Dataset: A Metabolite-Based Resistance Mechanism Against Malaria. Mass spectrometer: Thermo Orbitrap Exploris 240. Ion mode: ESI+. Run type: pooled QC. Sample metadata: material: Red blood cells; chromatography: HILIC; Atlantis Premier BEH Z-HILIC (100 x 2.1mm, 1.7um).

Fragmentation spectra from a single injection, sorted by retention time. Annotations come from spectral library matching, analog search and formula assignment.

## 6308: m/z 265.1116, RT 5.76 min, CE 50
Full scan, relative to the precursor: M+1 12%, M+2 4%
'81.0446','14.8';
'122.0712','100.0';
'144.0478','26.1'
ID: C12H17N4OS, seen as [M]+. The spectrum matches Thiamine, Cc1ncc(C[n+]2csc(CCO)c2C)c(=N)[nH]1 (MSI level 2).
Annotated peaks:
  81.0446 C4H5N2+
  122.0712 C6H8N3+ (*Cc1cnc(C)[nH]c1=N)
  144.0478 C6H10NOS+

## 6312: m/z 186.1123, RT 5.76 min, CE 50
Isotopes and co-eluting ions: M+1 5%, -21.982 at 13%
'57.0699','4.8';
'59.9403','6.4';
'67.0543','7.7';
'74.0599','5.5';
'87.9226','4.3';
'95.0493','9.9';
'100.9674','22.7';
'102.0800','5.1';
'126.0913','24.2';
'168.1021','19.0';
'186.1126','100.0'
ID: Ion C9H16NO3+, likely [M+H]+ of C9H15NO3; structure open.
Annotated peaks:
  57.0699 C4H9+
  67.0543 C5H7+
  74.0599 C3H8NO+
  95.0493 C6H7O+
  126.0913 C7H12NO+
  168.1021 C9H14NO2+
  186.1126 C9H16NO3+ (precursor)
Chance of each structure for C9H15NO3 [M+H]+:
  Ecgonine, CN1C2CCC1C(C(=O)O)C(O)C2: 31%
  something else: 69%

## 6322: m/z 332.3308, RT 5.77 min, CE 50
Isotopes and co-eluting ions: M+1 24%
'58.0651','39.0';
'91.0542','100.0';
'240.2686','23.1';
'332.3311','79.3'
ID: Composition C23H42N+; not identified further.
Annotated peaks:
  58.0651 C3H8N+
  91.0542 C7H7+
  240.2686 C16H34N+
  332.3311 C23H42N+ (precursor)

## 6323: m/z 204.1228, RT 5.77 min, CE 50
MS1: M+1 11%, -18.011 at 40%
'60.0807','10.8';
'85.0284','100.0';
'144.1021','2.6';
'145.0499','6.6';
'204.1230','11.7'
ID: Neutral formula C9H17NO4 ([M+H]+); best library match Acetylcarnitine, SMILES CC(=O)OC(CC(=O)[O-])C[N+](C)(C)C. A positional isomer or stereoisomer could give the same spectrum.
Annotated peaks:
  60.0807 C3H10N+ protonated trimethylamine
  85.0284 C4H5O2+ acylcarnitine marker
  144.1021 C7H14NO2+
  145.0499 C6H9O4+
  204.1230 C9H18NO4+ (precursor)

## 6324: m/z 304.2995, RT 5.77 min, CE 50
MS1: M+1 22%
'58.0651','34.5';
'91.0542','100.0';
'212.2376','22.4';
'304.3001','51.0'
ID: Composition C21H38N+; not identified further. Class: Benzene and substituted derivatives.
Annotated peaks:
  58.0651 C3H8N+
  91.0542 C7H7+
  212.2376 C14H30N+
  304.3001 C21H38N+ (precursor)

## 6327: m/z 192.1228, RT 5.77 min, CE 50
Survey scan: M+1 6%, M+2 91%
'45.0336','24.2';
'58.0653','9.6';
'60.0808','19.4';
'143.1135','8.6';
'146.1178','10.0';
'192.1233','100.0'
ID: Composition C8H18NO4+; not identified further.
Annotated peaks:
  45.0336 C2H5O+
  58.0653 C3H8N+
  60.0808 C3H10N+
  146.1178 C7H16NO2+
  192.1233 C8H18NO4+ (precursor)

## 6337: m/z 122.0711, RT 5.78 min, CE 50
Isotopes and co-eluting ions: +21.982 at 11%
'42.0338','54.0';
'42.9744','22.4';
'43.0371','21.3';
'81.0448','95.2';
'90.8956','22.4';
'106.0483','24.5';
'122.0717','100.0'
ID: Composition C6H8N3+; not identified further.
Annotated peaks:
  42.0338 C2H4N+
  81.0448 C4H5N2+
  122.0717 C6H8N3+ (precursor)

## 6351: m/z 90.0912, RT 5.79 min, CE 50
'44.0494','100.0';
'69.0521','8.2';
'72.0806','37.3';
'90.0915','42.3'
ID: Ion C4H12NO+, likely [M+H]+ of C4H11NO; structure open.
Annotated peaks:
  44.0494 C2H6N+
  72.0806 C4H10N+
  90.0915 C4H12NO+ (precursor)
Chance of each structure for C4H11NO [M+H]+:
  Dimethylethanolamine, CN(C)CCO: 41%
  2-(ethylamino)ethanol, CCNCCO: 7%
  propan-2-yloxymethanamine, CC(C)OCN: 3%
  something else: 49%

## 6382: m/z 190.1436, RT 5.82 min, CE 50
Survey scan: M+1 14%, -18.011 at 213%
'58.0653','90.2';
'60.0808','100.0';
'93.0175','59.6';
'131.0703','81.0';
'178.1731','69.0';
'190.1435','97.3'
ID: Composition C9H20NO3+; not identified further.
Annotated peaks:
  58.0653 C3H8N+
  60.0808 C3H10N+
  131.0703 C6H11O3+
  190.1435 C9H20NO3+ (precursor)

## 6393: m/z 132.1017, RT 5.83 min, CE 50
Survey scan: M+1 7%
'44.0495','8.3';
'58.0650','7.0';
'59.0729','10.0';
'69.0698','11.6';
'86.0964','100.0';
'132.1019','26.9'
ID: Ion C6H14NO2+, likely [M+H]+ of C6H13NO2; structure open.
Annotated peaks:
  44.0495 C2H6N+
  58.0650 C3H8N+
  69.0698 C5H9+
  86.0964 C5H12N+
  132.1019 C6H14NO2+ (precursor)
Chance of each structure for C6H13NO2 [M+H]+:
  Leucine, CC(C)CC(N)C(=O)O: 14%
  Isoleucine, CCC(C)C(N)C(=O)O: 3%
  something else: 83%

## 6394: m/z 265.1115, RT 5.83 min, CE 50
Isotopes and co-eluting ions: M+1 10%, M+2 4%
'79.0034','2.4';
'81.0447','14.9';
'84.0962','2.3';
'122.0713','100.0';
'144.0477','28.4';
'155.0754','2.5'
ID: Composition C12H17N4OS+; not identified further. Class: Diazines.
Annotated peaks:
  81.0447 C4H5N2+
  122.0713 C6H8N3+
  144.0477 C6H10NOS+

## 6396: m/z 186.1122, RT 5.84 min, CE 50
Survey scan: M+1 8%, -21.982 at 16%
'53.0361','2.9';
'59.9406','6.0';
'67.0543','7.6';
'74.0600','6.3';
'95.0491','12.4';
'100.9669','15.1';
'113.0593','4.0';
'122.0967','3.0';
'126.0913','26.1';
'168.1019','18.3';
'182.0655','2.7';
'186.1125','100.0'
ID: Ion C9H16NO3+, likely [M+H]+ of C9H15NO3; structure open.
Annotated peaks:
  67.0543 C5H7+
  74.0600 C3H8NO+
  95.0491 C6H7O+
  113.0593 C6H9O2+
  122.0967 C8H12N+
  126.0913 C7H12NO+
  168.1019 C9H14NO2+
  186.1125 C9H16NO3+ (precursor)
Chance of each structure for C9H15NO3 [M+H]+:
  Ecgonine, CN1C2CCC1C(C(=O)O)C(O)C2: 31%
  something else: 69%

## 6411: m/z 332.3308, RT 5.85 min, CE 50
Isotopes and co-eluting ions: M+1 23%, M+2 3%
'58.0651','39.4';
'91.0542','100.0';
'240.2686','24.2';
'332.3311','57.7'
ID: Composition C23H42N+; not identified further.
Annotated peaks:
  58.0651 C3H8N+
  91.0542 C7H7+
  240.2686 C16H34N+
  332.3311 C23H42N+ (precursor)

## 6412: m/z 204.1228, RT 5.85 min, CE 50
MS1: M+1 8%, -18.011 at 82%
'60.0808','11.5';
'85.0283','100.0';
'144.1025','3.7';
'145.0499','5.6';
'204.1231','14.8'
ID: Putatively Acetylcarnitine (C9H17NO4, [M+H]+): CC(=O)OC(CC(=O)[O-])C[N+](C)(C)C.
Annotated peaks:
  60.0808 C3H10N+ protonated trimethylamine
  85.0283 C4H5O2+ acylcarnitine marker
  144.1025 C7H14NO2+
  145.0499 C6H9O4+
  204.1231 C9H18NO4+ (precursor)

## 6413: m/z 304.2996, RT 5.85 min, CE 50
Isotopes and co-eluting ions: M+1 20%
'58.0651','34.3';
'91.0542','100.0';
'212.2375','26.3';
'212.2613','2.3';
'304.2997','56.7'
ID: Composition C21H38N+; not identified further.
Annotated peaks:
  58.0651 C3H8N+
  91.0542 C7H7+
  212.2375 C14H30N+
  304.2997 C21H38N+ (precursor)

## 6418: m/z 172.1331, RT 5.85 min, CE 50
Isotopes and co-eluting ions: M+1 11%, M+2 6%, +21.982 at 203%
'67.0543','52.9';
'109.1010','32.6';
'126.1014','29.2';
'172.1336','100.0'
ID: Composition C9H18NO2+; not identified further.
Annotated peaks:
  67.0543 C5H7+
  109.1010 C8H13+
  172.1336 C9H18NO2+ (precursor)

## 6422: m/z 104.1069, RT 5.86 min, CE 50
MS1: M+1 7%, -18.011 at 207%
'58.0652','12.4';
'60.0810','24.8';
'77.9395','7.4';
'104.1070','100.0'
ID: Composition C5H14NO+; not identified further.
Annotated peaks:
  58.0652 C3H8N+
  60.0810 C3H10N+
  104.1070 C5H14NO+ (precursor)

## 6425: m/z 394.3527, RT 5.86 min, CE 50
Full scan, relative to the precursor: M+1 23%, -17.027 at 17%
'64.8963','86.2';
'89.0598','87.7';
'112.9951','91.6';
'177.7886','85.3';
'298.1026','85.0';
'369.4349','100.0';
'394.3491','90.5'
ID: Unassigned.

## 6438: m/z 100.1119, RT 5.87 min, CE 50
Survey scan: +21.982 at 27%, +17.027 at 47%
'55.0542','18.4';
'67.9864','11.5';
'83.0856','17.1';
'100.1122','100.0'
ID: Composition C6H14N+; not identified further.
Annotated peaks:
  55.0542 C4H7+
  83.0856 C6H11+
  100.1122 C6H14N+ (precursor)

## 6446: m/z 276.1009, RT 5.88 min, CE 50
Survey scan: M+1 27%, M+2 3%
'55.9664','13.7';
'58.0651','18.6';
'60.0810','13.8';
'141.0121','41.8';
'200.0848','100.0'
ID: C10H18N3O4S+ fits the precursor and fragments; [M+H]+ of C10H17N3O4S. Structure not assigned.
Annotated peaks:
  58.0651 C3H8N+
  60.0810 C3H10N+
  141.0121 C5H5N2OS+
  200.0848 C8H14N3OS+
